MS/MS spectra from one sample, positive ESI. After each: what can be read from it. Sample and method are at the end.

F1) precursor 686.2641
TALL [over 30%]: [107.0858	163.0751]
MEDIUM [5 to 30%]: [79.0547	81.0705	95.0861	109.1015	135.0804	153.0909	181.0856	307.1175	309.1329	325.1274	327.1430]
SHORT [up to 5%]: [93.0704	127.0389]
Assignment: Ion C31H44NO16+, likely [M+NH4]+ of C31H40O16; structure open. Observed at 244 s.
Annotated peaks: 79.0547 C6H7+ | 81.0705 C6H9+ | 95.0861 C7H11+ | 107.0858 C8H11+ | 109.1015 C8H13+ | 135.0804 C9H11O+ | 153.0909 C9H13O2+ | 163.0751 C10H11O2+ | 181.0856 C10H13O3+ | 307.1175 C16H19O6+ | 309.1329 C16H21O6+ | 325.1274 C16H21O7+

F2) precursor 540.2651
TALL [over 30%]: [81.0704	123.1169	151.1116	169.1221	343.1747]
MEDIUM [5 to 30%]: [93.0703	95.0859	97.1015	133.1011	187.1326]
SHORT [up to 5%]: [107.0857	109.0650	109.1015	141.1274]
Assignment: Ion C23H42NO13+, likely [M+NH4]+ of C23H38O13; structure open. Observed at 228 s.
Annotated peaks: 81.0704 C6H9+ | 93.0703 C7H9+ | 95.0859 C7H11+ | 97.1015 C7H13+ | 109.1015 C8H13+ | 123.1169 C9H15+ | 133.1011 C10H13+ | 151.1116 C10H15O+ | 169.1221 C10H17O2+ | 187.1326 C10H19O3+ | 343.1747 C17H27O7+ loss of C6H15NO6

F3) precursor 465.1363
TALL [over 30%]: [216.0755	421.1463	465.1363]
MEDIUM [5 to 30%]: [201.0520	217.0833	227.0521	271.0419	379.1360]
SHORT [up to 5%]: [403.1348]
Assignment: Ion C20H26NaO11+, likely [M+Na]+ of C20H26O11; structure open. Observed at 235 s.
Annotated peaks: 201.0520 C10H10NaO3+ | 216.0755 C11H13NaO3+• | 217.0833 C11H14NaO3+ | 227.0521 C8H12NaO6+ | 271.0419 C9H12NaO8+ loss of C11H14O3 | 379.1360 C17H24NaO8+ loss of C3H2O3 | 421.1463 C19H26NaO9+ loss of CO2 | 465.1363 C20H26NaO11+ (precursor)
Structure candidates for C20H26O11 [M+Na]+, most likely first: CC=Cc1cc(OC)c(OC2OC(COC(=O)CC(=O)O)C(O)C(O)C2O)c(OC)c1 (in silico) (18%) | other (82%)

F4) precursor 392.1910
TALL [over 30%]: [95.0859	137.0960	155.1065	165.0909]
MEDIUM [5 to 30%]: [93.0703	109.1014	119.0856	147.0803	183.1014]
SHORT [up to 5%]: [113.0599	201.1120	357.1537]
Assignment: Ion C17H30NO9+, likely [M+NH4]+ of C17H26O9; structure open. Observed at 253 s.
Annotated peaks: 93.0703 C7H9+ | 95.0859 C7H11+ | 109.1014 C8H13+ | 119.0856 C9H11+ | 137.0960 C9H13O+ | 147.0803 C10H11O+ | 155.1065 C9H15O2+ | 165.0909 C10H13O2+ | 183.1014 C10H15O3+ | 201.1120 C10H17O4+ loss of C7H13NO5

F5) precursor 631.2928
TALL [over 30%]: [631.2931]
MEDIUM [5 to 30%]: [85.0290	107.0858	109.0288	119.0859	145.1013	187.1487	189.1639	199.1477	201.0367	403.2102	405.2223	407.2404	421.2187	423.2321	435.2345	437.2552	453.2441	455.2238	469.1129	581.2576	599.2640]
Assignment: Precursor ion composition C23H47ClF3N4O10+; no structure assigned. Observed at 230 s.
Annotated peaks: 85.0290 C4H5O2+ | 145.1013 C11H13+ | 189.1639 C14H21+ | 199.1477 C15H19+ | 405.2223 C18H36ClF2O5+ | 455.2238 C16H35ClF3N4O5+ loss of C7H12O5 | 581.2576 C22H41ClF3N4O8+ loss of CH6O2 | 631.2931 C23H47ClF3N4O10+ (precursor)

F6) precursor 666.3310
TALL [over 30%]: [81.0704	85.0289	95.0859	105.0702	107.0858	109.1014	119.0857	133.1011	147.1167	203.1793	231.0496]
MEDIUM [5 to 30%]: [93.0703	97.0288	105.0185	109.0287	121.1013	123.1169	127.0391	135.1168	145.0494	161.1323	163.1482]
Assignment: Ion C30H52NO15+, likely [M+NH4]+ of C30H48O15; structure open. Observed at 231 s.
Annotated peaks: 81.0704 C6H9+ | 85.0289 C4H5O2+ | 93.0703 C7H9+ | 95.0859 C7H11+ | 97.0288 C5H5O2+ | 105.0185 C3H5O4+ | 105.0702 C8H9+ | 107.0858 C8H11+ | 109.0287 C6H5O2+ | 109.1014 C8H13+ | 119.0857 C9H11+ | 121.1013 C9H13+ | 123.1169 C9H15+ | 127.0391 C6H7O3+ | 133.1011 C10H13+ | 135.1168 C10H15+ | 145.0494 C6H9O4+ | 147.1167 C11H15+ | 161.1323 C12H17+ | 163.1482 C12H19+ | 203.1793 C15H23+ | 231.0496 C9H11O7+

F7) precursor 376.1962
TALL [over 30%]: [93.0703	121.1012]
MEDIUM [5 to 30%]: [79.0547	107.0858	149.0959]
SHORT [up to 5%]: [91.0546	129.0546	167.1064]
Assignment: Ion C17H30NO8+, likely [M+NH4]+ of C17H26O8; structure open. Observed at 249 s.
Annotated peaks: 79.0547 C6H7+ | 93.0703 C7H9+ | 107.0858 C8H11+ | 121.1012 C9H13+ | 149.0959 C10H13O+

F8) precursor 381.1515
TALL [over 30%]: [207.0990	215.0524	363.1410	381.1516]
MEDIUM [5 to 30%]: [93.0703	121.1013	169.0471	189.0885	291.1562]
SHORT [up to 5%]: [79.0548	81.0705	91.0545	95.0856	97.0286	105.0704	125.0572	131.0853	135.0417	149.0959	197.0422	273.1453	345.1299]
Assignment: Ion C17H26NaO8+, likely [M+Na]+ of C17H26O8; structure open. Observed at 249 s.
Annotated peaks: 79.0548 C6H7+ | 81.0705 C6H9+ | 91.0545 C7H7+ | 93.0703 C7H9+ | 121.1013 C9H13+ | 125.0572 C5H10NaO2+ | 135.0417 C6H8NaO2+ | 169.0471 C6H10NaO4+ | 189.0885 C10H14NaO2+ loss of C7H12O6 | 197.0422 C7H10NaO5+ loss of C10H16O3 | 207.0990 C10H16NaO3+ loss of C7H10O5 | 215.0524 C7H12NaO6+ loss of C10H14O2 | 291.1562 C15H24NaO4+ loss of C2H2O4 | 363.1410 C17H24NaO7+ loss of H2O | 381.1516 C17H26NaO8+ (precursor)

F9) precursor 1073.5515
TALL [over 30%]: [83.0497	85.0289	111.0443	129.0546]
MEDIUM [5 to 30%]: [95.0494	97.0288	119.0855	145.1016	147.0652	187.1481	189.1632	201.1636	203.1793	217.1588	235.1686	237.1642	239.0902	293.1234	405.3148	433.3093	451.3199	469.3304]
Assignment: Composition C53H85O22+; not identified further. Observed at 239 s.
Annotated peaks: 83.0497 C5H7O+ | 85.0289 C4H5O2+ | 95.0494 C6H7O+ | 97.0288 C5H5O2+ | 111.0443 C6H7O2+ | 119.0855 C9H11+ | 129.0546 C6H9O3+ | 145.1016 C11H13+ | 147.0652 C6H11O4+ | 187.1481 C14H19+ | 189.1632 C14H21+ | 201.1636 C15H21+ | 203.1793 C15H23+ | 217.1588 C15H21O+ | 235.1686 C15H23O2+ | 237.1642 C18H21+ | 293.1234 C12H21O8+ | 405.3148 C29H41O+ | 433.3093 C30H41O2+ | 451.3199 C30H43O3+ | 469.3304 C30H45O4+

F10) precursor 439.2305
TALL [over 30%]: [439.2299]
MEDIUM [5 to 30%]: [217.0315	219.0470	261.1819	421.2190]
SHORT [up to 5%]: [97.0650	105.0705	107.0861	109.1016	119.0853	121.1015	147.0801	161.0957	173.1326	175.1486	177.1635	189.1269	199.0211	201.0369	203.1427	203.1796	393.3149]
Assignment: Ion C21H36NaO8+, likely [M+Na]+ of C21H36O8; structure open. Observed at 242 s.
Annotated peaks: 97.0650 C6H9O+ | 105.0705 C8H9+ | 107.0861 C8H11+ | 109.1016 C8H13+ | 119.0853 C9H11+ | 121.1015 C9H13+ | 147.0801 C10H11O+ | 161.0957 C11H13O+ | 173.1326 C13H17+ | 175.1486 C13H19+ | 177.1635 C13H21+ | 189.1269 C13H17O+ | 199.0211 C6H8NaO6+ | 201.0369 C6H10NaO6+ | 203.1427 C14H19O+ | 203.1796 C15H23+ | 217.0315 C6H10NaO7+ | 219.0470 C6H12NaO7+ | 261.1819 C15H26NaO2+ loss of C6H10O6 | 421.2190 C21H34NaO7+ loss of H2O | 439.2299 C21H36NaO8+ (precursor)

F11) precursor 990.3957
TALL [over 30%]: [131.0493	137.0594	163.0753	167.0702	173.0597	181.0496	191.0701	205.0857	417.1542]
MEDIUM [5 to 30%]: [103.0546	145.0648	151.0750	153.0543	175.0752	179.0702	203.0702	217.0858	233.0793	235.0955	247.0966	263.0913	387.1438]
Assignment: Ion C48H64NO21+, likely [M+NH4]+ of C48H60O21; structure open. Likely class: Lignan glycosides. Observed at 229 s.
Annotated peaks: 103.0546 C8H7+ | 131.0493 C9H7O+ | 137.0594 C8H9O2+ | 145.0648 C10H9O+ | 151.0750 C9H11O2+ | 153.0543 C8H9O3+ | 163.0753 C10H11O2+ | 167.0702 C9H11O3+ | 173.0597 C11H9O2+ | 175.0752 C11H11O2+ | 179.0702 C10H11O3+ | 181.0496 C9H9O4+ | 191.0701 C11H11O3+ | 203.0702 C12H11O3+ | 205.0857 C12H13O3+ | 217.0858 C13H13O3+ | 247.0966 C14H15O4+ | 263.0913 C14H15O5+ | 387.1438 C21H23O7+ | 417.1542 C22H25O8+

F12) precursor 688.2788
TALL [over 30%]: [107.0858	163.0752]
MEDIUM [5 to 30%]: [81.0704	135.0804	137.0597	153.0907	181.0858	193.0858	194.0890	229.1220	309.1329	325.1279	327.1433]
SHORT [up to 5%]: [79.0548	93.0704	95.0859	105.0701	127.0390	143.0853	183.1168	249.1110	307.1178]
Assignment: Ion C31H46NO16+, likely [M+NH4]+ of C31H42O16; structure open. Observed at 241 s.
Annotated peaks: 79.0548 C6H7+ | 81.0704 C6H9+ | 105.0701 C8H9+ | 107.0858 C8H11+ | 135.0804 C9H11O+ | 137.0597 C8H9O2+ | 153.0907 C9H13O2+ | 163.0752 C10H11O2+ | 181.0858 C10H13O3+ | 183.1168 C14H15+ | 193.0858 C11H13O3+ | 229.1220 C15H17O2+ | 307.1178 C16H19O6+ | 309.1329 C16H21O6+ | 325.1279 C16H21O7+ | 327.1433 C16H23O7+

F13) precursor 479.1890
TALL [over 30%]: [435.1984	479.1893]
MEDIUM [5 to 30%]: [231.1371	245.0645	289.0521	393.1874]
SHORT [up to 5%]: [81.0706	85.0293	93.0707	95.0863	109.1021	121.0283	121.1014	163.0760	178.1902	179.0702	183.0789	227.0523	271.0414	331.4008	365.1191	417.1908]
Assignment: Ion C22H32NaO10+, likely [M+Na]+ of C22H32O10; structure open. Observed at 229 s.
Annotated peaks: 81.0706 C6H9+ | 85.0293 C4H5O2+ | 93.0707 C7H9+ | 95.0863 C7H11+ | 109.1021 C8H13+ | 121.0283 C7H5O2+ | 121.1014 C9H13+ | 163.0760 C10H11O2+ | 179.0702 C10H11O3+ | 183.0789 C11H12NaO+ | 227.0523 C8H12NaO6+ | 435.1984 C21H32NaO8+ loss of CO2 | 479.1893 C22H32NaO10+ (precursor)
Structure candidates for C22H32O10 [M+Na]+, most likely first: CC1=CC(=O)CC(C)(C)C1C=CC(C)OC1OC(COC(=O)CC(=O)O)C(O)C(O)C1O (in silico) (10%) | other (90%)

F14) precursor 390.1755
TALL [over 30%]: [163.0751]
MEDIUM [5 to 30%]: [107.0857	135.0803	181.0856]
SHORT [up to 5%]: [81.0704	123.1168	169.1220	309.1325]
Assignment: Composition C17H28NO9+; not identified further. Observed at 248 s.
Annotated peaks: 107.0857 C8H11+ | 123.1168 C9H15+ | 135.0803 C9H11O+ | 163.0751 C10H11O2+ | 181.0856 C10H13O3+

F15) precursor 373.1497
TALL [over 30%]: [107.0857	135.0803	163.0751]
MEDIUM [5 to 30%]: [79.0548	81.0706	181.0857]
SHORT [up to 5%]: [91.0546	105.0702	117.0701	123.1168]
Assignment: Ion C17H25O9+, likely [M+H]+ of C17H24O9; structure open. Observed at 249 s.
Annotated peaks: 79.0548 C6H7+ | 81.0706 C6H9+ | 107.0857 C8H11+ | 123.1168 C9H15+ | 135.0803 C9H11O+ | 163.0751 C10H11O2+ | 181.0857 C10H13O3+ loss of C7H12O6

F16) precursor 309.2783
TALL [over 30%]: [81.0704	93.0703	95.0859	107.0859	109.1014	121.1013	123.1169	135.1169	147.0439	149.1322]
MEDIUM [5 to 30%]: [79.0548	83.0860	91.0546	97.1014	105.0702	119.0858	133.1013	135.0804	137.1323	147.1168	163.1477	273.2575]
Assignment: Ion C20H37O2+, likely [M+H]+ of C20H36O2; structure open. Observed at 242 s.
Annotated peaks: 79.0548 C6H7+ | 81.0704 C6H9+ | 83.0860 C6H11+ | 91.0546 C7H7+ | 93.0703 C7H9+ | 95.0859 C7H11+ | 97.1014 C7H13+ | 105.0702 C8H9+ | 107.0859 C8H11+ | 109.1014 C8H13+ | 119.0858 C9H11+ loss of C11H26O2 | 121.1013 C9H13+ loss of C11H24O2 | 123.1169 C9H15+ loss of C11H22O2 | 133.1013 C10H13+ loss of C10H24O2 | 135.0804 C9H11O+ loss of C11H26O | 135.1169 C10H15+ loss of C10H22O2 | 137.1323 C10H17+ loss of C10H20O2 | 147.1168 C11H15+ loss of C9H22O2 | 149.1322 C11H17+ loss of C9H20O2 | 163.1477 C12H19+ loss of C8H18O2 | 273.2575 C20H33+ loss of 2 H2O

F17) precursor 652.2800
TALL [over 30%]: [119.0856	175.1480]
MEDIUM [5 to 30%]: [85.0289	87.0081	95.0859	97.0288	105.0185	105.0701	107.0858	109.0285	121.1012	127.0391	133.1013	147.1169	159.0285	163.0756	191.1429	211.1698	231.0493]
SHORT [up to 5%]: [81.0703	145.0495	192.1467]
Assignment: Ion C28H46NO16+, likely [M+NH4]+ of C28H42O16; structure open. Observed at 230 s.
Annotated peaks: 81.0703 C6H9+ | 85.0289 C4H5O2+ | 87.0081 C3H3O3+ | 95.0859 C7H11+ | 97.0288 C5H5O2+ | 105.0185 C3H5O4+ | 105.0701 C8H9+ | 107.0858 C8H11+ | 109.0285 C6H5O2+ | 119.0856 C9H11+ | 121.1012 C9H13+ | 127.0391 C6H7O3+ | 133.1013 C10H13+ | 145.0495 C6H9O4+ | 147.1169 C11H15+ | 159.0285 C6H7O5+ | 163.0756 C10H11O2+ | 175.1480 C13H19+ | 191.1429 C13H19O+ | 211.1698 C13H23O2+ | 231.0493 C9H11O7+

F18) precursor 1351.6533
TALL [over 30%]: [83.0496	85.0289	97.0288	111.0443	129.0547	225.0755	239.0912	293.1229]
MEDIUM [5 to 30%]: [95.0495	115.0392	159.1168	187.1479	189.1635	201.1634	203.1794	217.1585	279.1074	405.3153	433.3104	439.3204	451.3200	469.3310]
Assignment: Composition C64H103O30+; not identified further. Observed at 239 s.
Annotated peaks: 83.0496 C5H7O+ | 85.0289 C4H5O2+ | 95.0495 C6H7O+ | 97.0288 C5H5O2+ | 111.0443 C6H7O2+ | 115.0392 C5H7O3+ | 129.0547 C6H9O3+ | 159.1168 C12H15+ | 187.1479 C14H19+ | 189.1635 C14H21+ | 201.1634 C15H21+ | 203.1794 C15H23+ | 217.1585 C15H21O+ | 225.0755 C11H13O5+ | 239.0912 C12H15O5+ | 279.1074 C11H19O8+ | 293.1229 C12H21O8+ | 405.3153 C29H41O+ | 433.3104 C30H41O2+ | 439.3204 C29H43O3+ | 451.3200 C30H43O3+ | 469.3310 C30H45O4+

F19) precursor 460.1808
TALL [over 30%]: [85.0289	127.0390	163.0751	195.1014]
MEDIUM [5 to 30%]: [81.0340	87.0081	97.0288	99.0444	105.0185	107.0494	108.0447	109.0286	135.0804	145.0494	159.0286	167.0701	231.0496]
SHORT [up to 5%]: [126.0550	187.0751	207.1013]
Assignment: Ion C20H30NO11+, likely [M+NH4]+ of C20H26O11; structure open. Observed at 235 s.
Annotated peaks: 81.0340 C5H5O+ | 85.0289 C4H5O2+ | 87.0081 C3H3O3+ | 97.0288 C5H5O2+ | 99.0444 C5H7O2+ | 105.0185 C3H5O4+ | 107.0494 C7H7O+ | 109.0286 C6H5O2+ | 127.0390 C6H7O3+ | 135.0804 C9H11O+ | 145.0494 C6H9O4+ | 159.0286 C6H7O5+ | 163.0751 C10H11O2+ | 167.0701 C9H11O3+ | 195.1014 C11H15O3+ | 231.0496 C9H11O7+
Structure candidates for C20H26O11 [M+NH4]+, most likely first: C=CCc1cc(OC)c(OC2OC(COC(=O)CC(=O)O)C(O)C(O)C2O)c(OC)c1 (in silico) (11%) | other (89%)

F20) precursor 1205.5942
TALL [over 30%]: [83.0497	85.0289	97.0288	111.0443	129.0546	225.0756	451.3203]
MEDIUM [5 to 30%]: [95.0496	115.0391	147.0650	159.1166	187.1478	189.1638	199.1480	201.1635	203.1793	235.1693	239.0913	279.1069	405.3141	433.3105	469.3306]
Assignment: Composition C58H93O26+; not identified further. Observed at 238 s.
Annotated peaks: 83.0497 C5H7O+ | 85.0289 C4H5O2+ | 95.0496 C6H7O+ | 97.0288 C5H5O2+ | 111.0443 C6H7O2+ | 115.0391 C5H7O3+ | 129.0546 C6H9O3+ | 147.0650 C6H11O4+ | 159.1166 C12H15+ | 187.1478 C14H19+ | 189.1638 C14H21+ | 199.1480 C15H19+ | 201.1635 C15H21+ | 203.1793 C15H23+ | 225.0756 C11H13O5+ | 235.1693 C15H23O2+ | 239.0913 C12H15O5+ | 279.1069 C11H19O8+ | 433.3105 C30H41O2+ | 451.3203 C30H43O3+ | 469.3306 C30H45O4+

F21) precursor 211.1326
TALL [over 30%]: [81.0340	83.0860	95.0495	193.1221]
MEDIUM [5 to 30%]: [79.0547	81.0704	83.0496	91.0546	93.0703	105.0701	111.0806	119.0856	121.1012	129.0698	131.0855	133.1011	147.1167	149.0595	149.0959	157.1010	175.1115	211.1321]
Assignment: Composition C12H19O3+; not identified further. Observed at 232 s.
Annotated peaks: 79.0547 C6H7+ loss of C6H12O3 | 81.0340 C5H5O+ loss of C7H14O2 | 81.0704 C6H9+ loss of C6H10O3 | 83.0496 C5H7O+ loss of C7H12O2 | 83.0860 C6H11+ loss of C6H8O3 | 91.0546 C7H7+ loss of C5H12O3 | 93.0703 C7H9+ loss of C5H10O3 | 95.0495 C6H7O+ loss of C6H12O2 | 105.0701 C8H9+ loss of C4H10O3 | 111.0806 C7H11O+ loss of C5H8O2 | 119.0856 C9H11+ loss of C3H8O3 | 121.1012 C9H13+ loss of C3H6O3 | 129.0698 C10H9+ loss of C2H10O3 | 131.0855 C10H11+ loss of C2H8O3 | 133.1011 C10H13+ loss of C2H6O3 | 147.1167 C11H15+ loss of CH2O2 + H2O | 149.0595 C9H9O2+ loss of C3H10O | 149.0959 C10H13O+ loss of C2H6O2 | 157.1010 C12H13+ loss of 3 H2O | 175.1115 C12H15O+ loss of 2 H2O | 193.1221 C12H17O2+ loss of H2O | 211.1321 C12H19O3+ (precursor)
Structure candidates for C12H18O3 [M+H]+, most likely first: 2-furan-octanoic acid, O=C(O)CCCCCCCc1ccco1 (33%) | other (67%)

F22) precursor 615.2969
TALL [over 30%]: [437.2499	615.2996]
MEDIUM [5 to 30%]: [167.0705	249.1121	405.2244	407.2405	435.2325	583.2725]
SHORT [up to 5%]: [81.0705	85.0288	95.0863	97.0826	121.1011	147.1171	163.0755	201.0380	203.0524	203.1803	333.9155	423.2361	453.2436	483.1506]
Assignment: The ion is best explained as C23H47ClF3N4O9+. Observed at 234 s.
Annotated peaks: 81.0705 C6H9+ | 85.0288 C4H5O2+ | 95.0863 C7H11+ | 121.1011 C9H13+ | 423.2361 C21H34F3O5+ loss of C2H13ClN4O4 | 583.2725 C22H43ClF3N4O8+ loss of CH4O | 615.2996 C23H47ClF3N4O9+ (precursor)

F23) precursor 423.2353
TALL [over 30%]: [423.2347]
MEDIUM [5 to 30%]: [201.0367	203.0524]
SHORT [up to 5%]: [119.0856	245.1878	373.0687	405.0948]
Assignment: Ion C21H36NaO7+, likely [M+Na]+ of C21H36O7; structure open. Observed at 247 s.
Annotated peaks: 201.0367 C6H10NaO6+ | 203.0524 C6H12NaO6+ | 245.1878 C15H26NaO+ loss of C6H10O6 | 423.2347 C21H36NaO7+ (precursor)

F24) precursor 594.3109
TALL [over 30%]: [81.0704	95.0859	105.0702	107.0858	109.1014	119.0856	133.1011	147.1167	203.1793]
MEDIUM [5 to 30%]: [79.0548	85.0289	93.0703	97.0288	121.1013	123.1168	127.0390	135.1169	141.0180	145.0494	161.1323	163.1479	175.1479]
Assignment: Ion C27H48NO13+, likely [M+NH4]+ of C27H44O13; structure open. Observed at 230 s.
Annotated peaks: 79.0548 C6H7+ | 81.0704 C6H9+ | 85.0289 C4H5O2+ | 93.0703 C7H9+ | 95.0859 C7H11+ | 97.0288 C5H5O2+ | 105.0702 C8H9+ | 107.0858 C8H11+ | 109.1014 C8H13+ | 119.0856 C9H11+ | 121.1013 C9H13+ | 123.1168 C9H15+ | 127.0390 C6H7O3+ | 133.1011 C10H13+ | 135.1169 C10H15+ | 141.0180 C6H5O4+ | 145.0494 C6H9O4+ | 147.1167 C11H15+ | 161.1323 C12H17+ | 163.1479 C12H19+ | 175.1479 C13H19+ | 203.1793 C15H23+

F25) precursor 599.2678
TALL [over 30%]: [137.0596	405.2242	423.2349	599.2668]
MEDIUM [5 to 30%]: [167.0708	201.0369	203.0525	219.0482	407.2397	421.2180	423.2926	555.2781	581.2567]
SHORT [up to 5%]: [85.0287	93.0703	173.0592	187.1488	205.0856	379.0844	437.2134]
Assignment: Ion C27H44NaO13+, likely [M+Na]+ of C27H44O13; structure open. Observed at 230 s.
Annotated peaks: 137.0596 C8H9O2+ | 167.0708 C9H11O3+ | 201.0369 C6H10NaO6+ | 203.0525 C6H12NaO6+ | 219.0482 C6H12NaO7+ | 379.0844 C12H20NaO12+ | 405.2242 C21H34NaO6+ loss of C6H10O7 | 407.2397 C21H36NaO6+ loss of C6H8O7 | 423.2349 C21H36NaO7+ loss of C6H8O6 | 555.2781 C26H44NaO11+ loss of CO2 | 581.2567 C27H42NaO12+ loss of H2O | 599.2668 C27H44NaO13+ (precursor)

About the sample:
Species: Stachytarpheta cayennensis
Acquired on: Q Exactive
Preparation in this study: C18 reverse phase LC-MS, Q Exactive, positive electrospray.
Sample: extract: methanol-water (4:1); method: C18 reverse phase, positive mode, Q Exactive; material: plant; latitude and longitude as deposited: 21.62 N, 158.01 W
Project: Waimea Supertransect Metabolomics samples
